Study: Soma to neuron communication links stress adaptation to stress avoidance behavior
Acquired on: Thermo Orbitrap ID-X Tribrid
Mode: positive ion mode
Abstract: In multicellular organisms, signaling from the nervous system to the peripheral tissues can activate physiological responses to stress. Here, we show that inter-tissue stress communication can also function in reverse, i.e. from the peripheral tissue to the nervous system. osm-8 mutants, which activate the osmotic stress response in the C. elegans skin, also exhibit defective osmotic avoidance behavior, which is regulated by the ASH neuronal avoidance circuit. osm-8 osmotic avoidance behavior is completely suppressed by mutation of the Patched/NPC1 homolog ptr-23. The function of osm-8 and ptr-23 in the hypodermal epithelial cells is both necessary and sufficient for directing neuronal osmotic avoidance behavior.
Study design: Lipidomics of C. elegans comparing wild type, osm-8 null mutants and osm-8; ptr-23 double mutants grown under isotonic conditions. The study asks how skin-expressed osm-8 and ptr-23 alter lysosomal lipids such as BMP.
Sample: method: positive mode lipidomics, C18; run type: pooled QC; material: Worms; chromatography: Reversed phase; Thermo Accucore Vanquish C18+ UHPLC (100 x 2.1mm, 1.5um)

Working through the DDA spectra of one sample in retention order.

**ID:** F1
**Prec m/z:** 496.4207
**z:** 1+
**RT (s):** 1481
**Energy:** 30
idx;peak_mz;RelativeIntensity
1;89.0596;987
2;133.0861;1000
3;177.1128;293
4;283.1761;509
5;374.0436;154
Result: Likely formula C26H54O7 ([M+NH4]+, ion C26H58NO7+). Confidence 0.91.
Ranked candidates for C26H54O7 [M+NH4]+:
30% 3,6,9,12,15,18-Hexaoxadotriacontan-1-ol, CCCCCCCCCCCCCCOCCOCCOCCOCCOCCOCCO
7% CCCCCCCCCCCCC(C)OCCOCCOCCOCCOCCOCCO (in silico)
63% other

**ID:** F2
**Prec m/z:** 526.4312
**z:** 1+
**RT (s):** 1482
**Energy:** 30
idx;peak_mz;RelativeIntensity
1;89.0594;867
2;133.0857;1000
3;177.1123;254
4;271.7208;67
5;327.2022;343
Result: Likely formula C27H56O8 ([M+NH4]+, ion C27H60NO8+). Confidence 0.98.
Ranked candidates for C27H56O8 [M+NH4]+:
19% CCCCCCCCCCCCCOCCOCCOCCOCCOCCOCCOCCO
10% CCCCCCCCCCCC(C)OCCOCCOCCOCCOCCOCCOCCO (in silico)
71% other

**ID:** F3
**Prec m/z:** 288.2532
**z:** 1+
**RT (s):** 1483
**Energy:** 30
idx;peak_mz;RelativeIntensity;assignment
1;70.0649;28;C4H8N+
2;88.0755;455;C4H10NO+
3;106.0860;1000;C4H12NO2+
4;227.2003;247;C14H27O2+
5;270.2421;36;C16H32NO2+
6;288.2534;177;C16H34NO3+ (precursor)
Result: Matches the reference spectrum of Lauryl diethanolamide. Formula C16H33NO3, ion [M+H]+, structure CCCCCCCCCCCC(=O)N(CCO)CCO. Branching and double-bond position are not determined by this spectrum.

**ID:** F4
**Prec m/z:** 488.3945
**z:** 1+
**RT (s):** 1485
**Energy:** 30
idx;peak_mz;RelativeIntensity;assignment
1;59.0604;289;
2;62.9816;76;
3;74.0962;589;
4;87.0438;522;C4H7O2+
5;88.1118;1000;
6;95.0853;89;C7H11+
7;102.1274;609;
8;103.0756;151;C5H11O2+
9;107.9669;121;
10;119.0858;71;C9H11+
11;133.0860;94;
Result: Formula only (level 4): ion C27H54NO6+; adduct uncertain.

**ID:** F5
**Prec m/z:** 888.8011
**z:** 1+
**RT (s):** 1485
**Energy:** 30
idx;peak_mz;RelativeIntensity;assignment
1;108.0470;798;
2;516.4225;744;
3;538.5483;724;
4;589.5161;830;
5;603.5345;1000;C39H71O4+
6;777.2508;754;
Result: triacylglycerol; TG 53:3; C56H102O6; [M+NH4]+.
